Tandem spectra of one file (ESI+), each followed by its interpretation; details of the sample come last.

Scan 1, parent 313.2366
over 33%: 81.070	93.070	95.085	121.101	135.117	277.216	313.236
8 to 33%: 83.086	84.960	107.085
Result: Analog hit: FA 18:2;O3 | [M+H-H2O]+ | delta +2.0157 | +H2. That gives C18H33O4+. Reads as two more hydrogens (a reduced form). The link is tentative. tR 324 s.
Peak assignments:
- 313.236: C18H33O4+ (precursor)
- 277.216: C18H29O2+ (loss of 2 H2O)
- 135.117: C10H15+
- 121.101: C9H13+
- 107.085: C8H11+
- 95.085: C7H11+
- 93.070: C7H9+
- 83.086: C6H11+
- 81.070: C6H9+

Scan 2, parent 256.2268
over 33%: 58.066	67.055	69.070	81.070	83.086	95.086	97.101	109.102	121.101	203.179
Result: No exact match. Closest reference: FA 16:1 ([M+H]+ 255.2319), shifted by +0.9952 (+N -CH). That gives C15H29NO2 ([M+H]+). The scaffold is a hypothesis. tR 327 s.
Peak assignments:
- 121.101: C9H13+
- 109.102: C8H13+
- 97.101: C7H13+
- 95.086: C7H11+
- 83.086: C6H11+
- 81.070: C6H9+
- 69.070: C5H9+
- 67.055: C5H7+
- 58.066: C3H8N+

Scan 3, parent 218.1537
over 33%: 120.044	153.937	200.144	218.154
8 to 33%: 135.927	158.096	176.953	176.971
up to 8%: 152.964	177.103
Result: Ion formula C14H20NO+; adduct and structure open. tR 329 s.
Peak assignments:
- 218.154: C14H20NO+ (precursor)
- 200.144: C14H18N+ (loss of H2O)
- 158.096: C11H12N+ (loss of C3H8O)
- 120.044: C7H6NO+ (loss of C7H14)

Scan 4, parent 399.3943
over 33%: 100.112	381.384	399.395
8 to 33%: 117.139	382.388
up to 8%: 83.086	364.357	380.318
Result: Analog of 3-hydroxyoctadecanoyl amylamine (CCCCCCCCCCCCCCCC(O)CC(=O)NCCCCC); mass difference +29.0265, +CH3N. That gives C24H50N2O2 ([M+H]+). Treat the relationship as a lead only. tR 329 s.
Peak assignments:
- 399.395: C24H51N2O2+ (precursor)
- 381.384: C24H49N2O+ (loss of H2O)
- 117.139: C6H17N2+
- 100.112: C6H14N+
- 83.086: C6H11+

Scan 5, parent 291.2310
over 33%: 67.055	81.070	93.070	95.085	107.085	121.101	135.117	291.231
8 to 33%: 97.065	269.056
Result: Ion formula C19H31O2+; adduct and structure open. Class: Fatty Acyls. tR 343 s.
Peak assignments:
- 291.231: C19H31O2+ (precursor)
- 135.117: C10H15+
- 121.101: C9H13+
- 107.085: C8H11+
- 97.065: C6H9O+
- 95.085: C7H11+
- 93.070: C7H9+
- 81.070: C6H9+
- 67.055: C5H7+

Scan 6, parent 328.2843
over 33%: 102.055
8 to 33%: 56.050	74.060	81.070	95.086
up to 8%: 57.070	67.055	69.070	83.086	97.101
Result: Ion formula C19H38NO3+; adduct and structure open. Class: Carboxylic acids and derivatives. tR 356 s.
Peak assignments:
- 102.055: C4H8NO2+
- 97.101: C7H13+
- 95.086: C7H11+
- 83.086: C6H11+
- 81.070: C6H9+
- 74.060: C3H8NO+
- 69.070: C5H9+
- 67.055: C5H7+
- 57.070: C4H9+
- 56.050: C3H6N+

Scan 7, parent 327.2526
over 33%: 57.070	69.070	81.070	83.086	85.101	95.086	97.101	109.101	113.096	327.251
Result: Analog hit: MG 14:0 | [M+H-H2O]+ | delta +42.0106 | +C2H2O. That gives C19H35O4+. Treat the relationship as a lead only. tR 361 s.
Peak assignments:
- 327.251: C19H35O4+ (precursor)
- 113.096: C7H13O+
- 109.101: C8H13+
- 97.101: C7H13+
- 95.086: C7H11+
- 85.101: C6H13+
- 83.086: C6H11+
- 81.070: C6H9+
- 69.070: C5H9+
- 57.070: C4H9+

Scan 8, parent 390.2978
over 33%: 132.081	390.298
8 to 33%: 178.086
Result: Ion formula C22H41NNaO3+; adduct and structure open. Another ion of the same compound would help confirm this. tR 374 s.
Peak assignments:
- 390.298: C22H41NNaO3+ (precursor)
- 132.081: C9H10N+

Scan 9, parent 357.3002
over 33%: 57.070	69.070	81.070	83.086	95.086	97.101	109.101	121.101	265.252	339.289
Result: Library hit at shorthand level: MG 18:1 | C21H40O4 | [M+H]+. Compound class: monoacylglycerol. tR 378 s.
Peak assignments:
- 339.289: C21H39O3+ (loss of H2O)
- 265.252: C18H33O+ (loss of C3H8O3)
- 121.101: C9H13+
- 109.101: C8H13+
- 97.101: C7H13+
- 95.086: C7H11+
- 83.086: C6H11+
- 81.070: C6H9+
- 69.070: C5H9+
- 57.070: C4H9+

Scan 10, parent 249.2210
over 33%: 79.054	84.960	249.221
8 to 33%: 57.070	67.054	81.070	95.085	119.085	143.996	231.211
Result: Ion formula C17H29O+; adduct and structure open. tR 385 s.
Peak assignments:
- 249.221: C17H29O+ (precursor)
- 231.211: C17H27+ (loss of H2O)
- 119.085: C9H11+
- 95.085: C7H11+
- 81.070: C6H9+
- 79.054: C6H7+
- 67.054: C5H7+
- 57.070: C4H9+

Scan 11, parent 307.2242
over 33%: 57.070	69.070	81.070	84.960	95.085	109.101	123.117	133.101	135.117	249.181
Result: Ion formula C17H32NaO3+; adduct and structure open. Another ion of the same compound would help confirm this. tR 389 s.
Peak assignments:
- 249.181: C14H26NaO2+ (loss of C3H6O)
- 135.117: C10H15+
- 133.101: C10H13+
- 123.117: C9H15+
- 109.101: C8H13+
- 95.085: C7H11+
- 81.070: C6H9+
- 69.070: C5H9+
- 57.070: C4H9+

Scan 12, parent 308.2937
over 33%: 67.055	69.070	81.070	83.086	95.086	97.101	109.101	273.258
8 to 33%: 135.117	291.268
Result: Ion formula C20H38NO+; adduct and structure open. tR 401 s.
Peak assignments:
- 291.268: C20H35O+ (loss of NH3)
- 273.258: C20H33+ (loss of H2O + NH3)
- 135.117: C10H15+
- 109.101: C8H13+
- 97.101: C7H13+
- 95.086: C7H11+
- 83.086: C6H11+
- 81.070: C6H9+
- 69.070: C5H9+
- 67.055: C5H7+

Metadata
Sample origin: Mus musculus
Acquired on: Q Exactive
Preparation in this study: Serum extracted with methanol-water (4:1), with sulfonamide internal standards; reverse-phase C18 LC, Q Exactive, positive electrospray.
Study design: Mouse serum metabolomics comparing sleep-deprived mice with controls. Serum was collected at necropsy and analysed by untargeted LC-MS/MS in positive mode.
This injection: method: C18 reverse phase, positive mode, Q Exactive; material: serum; extract: methanol-water (4:1); treatment: sleep deprivation; strain: C57BL/6N
Title: ONR Primary - plasma
Keywords: sleep, GNPS, plasma, metabolomics
